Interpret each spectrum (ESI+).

{"spectrum": "S1", "pepmass": 332.3311, "precursor_charge": "1+", "masses": [91.0547, 92.0581, 119.0871, 149.0616, 240.2685, 241.2720, 332.3308], "heights": [44, 3, 2, 2, 26, 5, 100], "ion": ["C7H7+", "", "", "", "C16H34N+", "", "precursor"]}
Assignment: Ion formula C23H42N+; adduct and structure open. (p = 1.00). RT = 7.3 min

{"spectrum": "S2", "pepmass": 243.1359, "precursor_charge": "1+", "masses": [95.0618, 109.0774, 110.0728, 114.9576, 120.0574, 122.0729, 134.0728, 135.0680, 136.0886, 161.0821, 162.0893, 163.1000, 175.1004, 176.0955, 178.9621, 179.0928, 180.1767, 200.0948, 201.1157, 202.1088, 203.1145, 220.1191, 221.1259, 226.1123, 226.1800, 243.1359], "heights": [6, 7, 8, 3, 9, 6, 3, 6, 7, 72, 6, 7, 7, 7, 7, 21, 3, 3, 5, 100, 16, 60, 8, 5, 18, 30], "ion": ["", "", "", "", "", "", "", "", "", "C8H9N4+", "", "", "", "", "", "", "", "", "", "C10H12N5+", "", "", "", "", "", "precursor"]}
Assignment: Ion formula C12H15N6+; adduct and structure open. This ion alone may not settle the call. (p = 0.95). RT = 7.3 min

{"spectrum": "S3", "pepmass": 151.0978, "precursor_charge": "1+", "masses": [82.0656, 83.0609, 84.0561, 85.0765, 87.0046, 88.0047, 89.0025, 93.0452, 94.0655, 95.0608, 97.0099, 97.0765, 100.0148, 107.0606, 109.0651, 109.0764, 110.0716, 111.0557, 111.0795, 111.0913, 112.0876, 115.9643, 122.0714, 124.0871, 134.0712, 135.0914, 136.0868, 151.0977], "heights": [5, 11, 5, 5, 9, 22, 5, 4, 3, 10, 12, 8, 4, 4, 3, 20, 75, 4, 100, 21, 32, 4, 7, 22, 12, 6, 12, 93], "ion": ["C5H8N+", "C4H7N2+", "C3H6N3+", "C4H9N2+", "", "", "", "", "", "C5H7N2+", "", "C5H9N2+", "", "C6H7N2+", "", "C6H9N2+", "C5H8N3+", "", "", "C6H11N2+", "C5H10N3+", "", "C6H8N3+", "C6H10N3+", "C7H8N3+", "", "", "precursor"]}
Assignment: Ion formula C7H11N4+; adduct and structure open. (p = 0.99). RT = 7.3 min

{"spectrum": "S4", "pepmass": 202.1087, "precursor_charge": "1+", "masses": [79.0296, 93.0451, 95.0607, 120.0558, 121.0642, 122.0716, 134.0714, 135.0665, 136.0870, 161.0821, 162.0887, 163.0976, 175.0976, 179.0927, 202.1085], "heights": [4, 6, 3, 16, 5, 4, 5, 3, 4, 100, 9, 4, 3, 10, 25], "ion": ["", "C5H5N2+", "", "C6H6N3+", "", "C6H8N3+", "C7H8N3+", "", "", "C8H9N4+", "", "", "", "", "precursor"]}
Assignment: Ion formula C10H12N5+; adduct and structure open. (p = 0.99). RT = 7.3 min

{"spectrum": "S5", "pepmass": 163.0979, "precursor_charge": "1+", "masses": [80.0374, 81.0453, 82.0531, 83.0609, 95.0608, 96.0561, 97.0764, 98.0717, 105.0338, 107.0606, 109.0764, 110.0717, 111.0919, 113.9639, 120.0559, 121.0636, 121.0762, 122.0715, 123.0666, 123.0791, 123.0919, 124.0875, 125.0948, 131.9743, 136.0869, 137.0908, 140.0818, 146.0712, 148.0868, 163.0977], "heights": [4, 33, 29, 14, 15, 3, 12, 3, 4, 6, 5, 4, 5, 6, 5, 8, 9, 98, 7, 33, 6, 11, 3, 3, 37, 3, 12, 6, 10, 100], "ion": ["", "C4H5N2+", "", "C4H7N2+", "C5H7N2+", "", "C5H9N2+", "", "", "C6H7N2+", "C6H9N2+", "", "", "", "C6H6N3+", "", "C7H9N2+", "C6H8N3+", "C5H7N4+", "C6H9N3+•", "C7H11N2+", "C6H10N3+", "", "", "C7H10N3+", "", "", "C8H8N3+", "", "precursor"]}
Assignment: Ion formula C8H11N4+; adduct and structure open. (p = 1.00). RT = 7.4 min

{"spectrum": "S6", "pepmass": 332.3311, "precursor_charge": "1+", "masses": [91.0547, 92.0580, 119.0859, 240.2683, 241.2717, 332.3308], "heights": [43, 3, 2, 24, 5, 100], "ion": ["C7H7+", "", "C9H11+", "C16H34N+", "", "precursor"]}
Assignment: Ion formula C23H42N+; adduct and structure open. (p = 1.00). RT = 7.4 min

{"spectrum": "S7", "pepmass": 190.1087, "precursor_charge": "1+", "masses": [80.0501, 81.0454, 83.0610, 85.0401, 95.0608, 107.0607, 108.0561, 109.0763, 110.0716, 111.0796, 122.0715, 124.0872, 133.0760, 134.0712, 136.0868, 148.0868, 149.0232, 149.0821, 150.0883, 150.1025, 151.0974, 163.0977, 167.0064, 173.0820, 175.0978, 190.1086], "heights": [9, 3, 4, 4, 3, 14, 11, 8, 15, 7, 8, 9, 3, 3, 4, 21, 3, 100, 9, 7, 7, 7, 10, 9, 4, 26], "ion": ["C5H6N+", "", "", "", "", "C6H7N2+", "C5H6N3+", "C6H9N2+", "C5H8N3+", "", "C6H8N3+", "C6H10N3+", "", "", "C7H10N3+", "C8H10N3+", "", "C7H9N4+", "", "C8H12N3+", "C7H11N4+", "C8H11N4+", "", "C9H9N4+", "", "precursor"]}
Assignment: Ion formula C9H12N5+; adduct and structure open. (p = 0.97). RT = 7.4 min

{"spectrum": "S8", "pepmass": 284.3311, "precursor_charge": "1+", "masses": [85.1018, 233.9034, 261.8942, 268.3002, 284.3310], "heights": [1, 1, 1, 1, 100], "ion": ["C6H13+", "", "", "C18H38N+", "precursor"]}
Assignment: Ion formula C19H42N+; adduct and structure open. (p = 0.98). RT = 7.4 min

{"spectrum": "S9", "pepmass": 202.1088, "precursor_charge": "1+", "masses": [79.0296, 93.0453, 95.0608, 120.0559, 121.0643, 122.0715, 134.0713, 135.0666, 136.0872, 161.0821, 162.0870, 163.0978, 175.0976, 179.0927, 202.1086], "heights": [5, 6, 3, 15, 4, 4, 6, 3, 4, 100, 10, 5, 4, 12, 28], "ion": ["C4H3N2+", "C5H5N2+", "", "C6H6N3+", "", "", "C7H8N3+", "", "C7H10N3+", "C8H9N4+", "", "C8H11N4+", "", "", "precursor"]}
Assignment: Ion formula C10H12N5+; adduct and structure open. (p = 0.99). RT = 7.4 min

{"spectrum": "S10", "pepmass": 151.0979, "precursor_charge": "1+", "masses": [82.0656, 83.0609, 84.0561, 85.0766, 87.0045, 88.0047, 89.0025, 93.0452, 94.0656, 95.0608, 97.0099, 97.0764, 100.0145, 107.0606, 109.0764, 110.0716, 111.0558, 111.0795, 111.0913, 112.0875, 113.9639, 115.9643, 122.0714, 124.0870, 134.0712, 135.0914, 136.0868, 151.0977], "heights": [4, 11, 5, 6, 9, 20, 4, 4, 3, 11, 10, 8, 3, 4, 19, 75, 4, 100, 23, 36, 5, 4, 6, 22, 11, 7, 13, 97], "ion": ["C5H8N+", "C4H7N2+", "C3H6N3+", "C4H9N2+", "", "", "", "", "", "C5H7N2+", "", "C5H9N2+", "", "", "C6H9N2+", "C5H8N3+", "", "", "C6H11N2+", "C5H10N3+", "", "", "C6H8N3+", "C6H10N3+", "C7H8N3+", "", "", "precursor"]}
Assignment: Ion formula C7H11N4+; adduct and structure open. (p = 0.99). RT = 7.4 min

{"spectrum": "S11", "pepmass": 332.3312, "precursor_charge": "1+", "masses": [91.0547, 92.0580, 119.0858, 240.2684, 241.2718, 332.3309], "heights": [41, 3, 2, 25, 5, 100], "ion": ["C7H7+", "", "C9H11+", "C16H34N+", "", "precursor"]}
Assignment: Ion formula C23H42N+; adduct and structure open. (p = 1.00). RT = 7.5 min

{"spectrum": "S12", "pepmass": 163.0979, "precursor_charge": "1+", "masses": [80.0375, 81.0453, 82.0531, 83.0609, 95.0608, 97.0765, 98.0718, 105.0338, 105.0449, 107.0607, 109.0764, 110.0717, 111.0919, 113.9640, 120.0559, 121.0636, 121.0764, 122.0715, 123.0667, 123.0792, 123.0920, 124.0870, 131.9743, 136.0869, 137.0908, 140.0818, 146.0713, 147.0659, 147.0916, 148.0867, 163.0978], "heights": [5, 33, 27, 16, 16, 12, 4, 3, 3, 5, 5, 4, 4, 9, 5, 7, 8, 96, 8, 28, 7, 11, 5, 41, 4, 11, 6, 3, 3, 12, 100], "ion": ["", "C4H5N2+", "", "C4H7N2+", "C5H7N2+", "C5H9N2+", "C4H8N3+", "", "", "C6H7N2+", "C6H9N2+", "C5H8N3+", "", "", "C6H6N3+", "", "C7H9N2+", "C6H8N3+", "C5H7N4+", "C6H9N3+•", "C7H11N2+", "C6H10N3+", "", "C7H10N3+", "", "", "C8H8N3+", "", "", "", "precursor"]}
Assignment: Ion formula C8H11N4+; adduct and structure open. (p = 1.00). RT = 7.5 min

{"spectrum": "S13", "pepmass": 243.1354, "precursor_charge": "1+", "masses": [90.9781, 95.0619, 97.0776, 107.9671, 108.0568, 109.0770, 110.0729, 120.0572, 122.0727, 134.0730, 135.0676, 136.0891, 148.0880, 161.0821, 162.0898, 163.0995, 175.1008, 176.0939, 179.0927, 187.1006, 201.1163, 202.1087, 203.1156, 220.1194, 221.1252, 226.1106, 226.1838, 243.1364], "heights": [7, 6, 3, 21, 3, 5, 7, 8, 6, 6, 5, 8, 4, 69, 3, 8, 6, 4, 22, 6, 3, 100, 10, 56, 7, 4, 14, 36], "ion": ["", "", "", "", "", "C6H9N2+", "", "", "", "", "C6H7N4+", "", "C8H10N3+", "C8H9N4+", "", "", "", "", "", "", "", "C10H12N5+", "", "", "", "", "", "precursor"]}
Assignment: Ion formula C12H15N6+; adduct and structure open. This ion alone may not settle the call. (p = 0.97). RT = 7.5 min

{"spectrum": "S14", "pepmass": 190.1086, "precursor_charge": "1+", "masses": [80.0501, 81.0453, 85.0402, 107.0608, 108.0561, 109.0763, 110.0717, 111.0796, 112.0874, 122.0715, 124.0871, 133.0759, 134.0714, 136.0869, 148.0868, 148.9961, 149.0822, 150.0880, 150.1025, 151.0975, 163.0977, 167.0066, 173.0823, 175.0978, 190.1086], "heights": [8, 4, 5, 13, 11, 8, 14, 7, 4, 8, 9, 3, 4, 3, 20, 4, 100, 9, 7, 7, 6, 12, 11, 4, 26], "ion": ["C5H6N+", "", "", "C6H7N2+", "C5H6N3+", "C6H9N2+", "C5H8N3+", "", "", "C6H8N3+", "C6H10N3+", "", "", "", "C8H10N3+", "", "C7H9N4+", "", "C8H12N3+", "C7H11N4+", "C8H11N4+", "", "C9H9N4+", "", "precursor"]}
Assignment: Ion formula C9H12N5+; adduct and structure open. (p = 0.97). RT = 7.5 min

{"spectrum": "S15", "pepmass": 153.1134, "precursor_charge": "1+", "masses": [83.0609, 85.0766, 89.0024, 95.0608, 97.0764, 109.0763, 110.0716, 111.0799, 111.0919, 112.0359, 112.0873, 113.0897, 113.1075, 113.9639, 114.1028, 136.0869, 137.1071, 138.1025, 153.1133], "heights": [4, 11, 5, 17, 7, 10, 19, 20, 40, 7, 100, 5, 5, 4, 5, 29, 5, 4, 45], "ion": ["C4H7N2+", "C4H9N2+", "", "C5H7N2+", "C5H9N2+", "C6H9N2+", "C5H8N3+", "", "C6H11N2+", "", "C5H10N3+", "", "C6H13N2+", "", "C5H12N3+", "C7H10N3+", "", "", "precursor"]}
Assignment: Ion formula C7H13N4+; adduct and structure open. (p = 1.00). RT = 7.5 min

{"spectrum": "S16", "pepmass": 202.1086, "precursor_charge": "1+", "masses": [79.0296, 93.0452, 95.0608, 111.9686, 119.0607, 120.0559, 121.0645, 122.0717, 134.0714, 135.0666, 136.0867, 161.0821, 162.0869, 163.0974, 175.0978, 179.0927, 202.1086], "heights": [5, 6, 4, 3, 3, 16, 4, 4, 6, 4, 4, 100, 9, 4, 4, 10, 29], "ion": ["C4H3N2+", "C5H5N2+", "", "", "", "C6H6N3+", "", "", "C7H8N3+", "C6H7N4+", "C7H10N3+", "C8H9N4+", "", "C8H11N4+", "C9H11N4+", "", "precursor"]}
Assignment: Ion formula C10H12N5+; adduct and structure open. (p = 0.99). RT = 7.5 min

{"spectrum": "S17", "pepmass": 179.0929, "precursor_charge": "1+", "masses": [81.0453, 83.0610, 95.0608, 96.0560, 97.0764, 98.0718, 109.0765, 110.0716, 111.0806, 111.0920, 111.9686, 112.0873, 113.9639, 116.9722, 119.0494, 120.0560, 121.0763, 122.0715, 123.0917, 134.0714, 136.0869, 137.0822, 137.1063, 138.0661, 138.0863, 138.1024, 139.0614, 139.0978, 139.9878, 152.0820, 154.0973, 161.0820, 162.1023, 163.0973, 164.1183, 179.0928], "heights": [6, 5, 23, 8, 11, 4, 5, 23, 5, 9, 8, 18, 6, 17, 5, 7, 5, 10, 5, 4, 26, 100, 8, 5, 7, 23, 13, 12, 7, 6, 5, 8, 9, 6, 4, 24], "ion": ["C4H5N2+", "C4H7N2+", "C5H7N2+", "C4H6N3+", "C5H9N2+", "C4H8N3+", "C6H9N2+", "C5H8N3+", "", "C6H11N2+", "", "C5H10N3+", "", "", "", "C6H6N3+", "C7H9N2+", "C6H8N3+", "C7H11N2+", "C7H8N3+", "C7H10N3+", "C6H9N4+", "", "C6H8N3O+", "", "", "C5H7N4O+", "", "", "C7H10N3O+", "", "C8H9N4+", "", "", "", "precursor"]}
Assignment: Ion formula C8H11N4O+; adduct and structure open. (p = 0.96). RT = 7.6 min

{"spectrum": "S18", "pepmass": 190.1087, "precursor_charge": "1+", "masses": [80.0501, 81.0453, 83.0610, 85.0400, 95.0607, 97.0765, 107.0607, 108.0561, 109.0763, 110.0716, 111.0795, 112.0873, 121.9662, 122.0715, 123.9643, 124.0871, 125.9802, 132.0558, 133.0759, 134.0714, 136.0871, 148.0867, 148.9960, 149.0821, 150.0887, 150.1025, 151.0976, 163.0974, 167.0065, 173.0821, 175.0978, 190.1088], "heights": [12, 4, 4, 4, 4, 3, 17, 13, 10, 17, 9, 5, 3, 8, 4, 12, 3, 3, 5, 4, 4, 24, 5, 100, 12, 9, 10, 8, 15, 11, 5, 31], "ion": ["C5H6N+", "C4H5N2+", "", "", "", "", "C6H7N2+", "C5H6N3+", "C6H9N2+", "C5H8N3+", "", "C5H10N3+", "", "C6H8N3+", "", "C6H10N3+", "", "", "", "C7H8N3+", "C7H10N3+", "C8H10N3+", "", "C7H9N4+", "", "C8H12N3+", "C7H11N4+", "C8H11N4+", "", "C9H9N4+", "", "precursor"]}
Assignment: Ion formula C9H12N5+; adduct and structure open. (p = 0.97). RT = 7.6 min

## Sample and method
Sample origin: Homo sapiens
MS platform: Q Exactive
Preparation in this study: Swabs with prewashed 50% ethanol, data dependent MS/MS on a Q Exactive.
Extract: 50% ethanol swab
Material: skin or object surface swab
Data set: MS Group 4 Person 4.1 through 4.4
Repository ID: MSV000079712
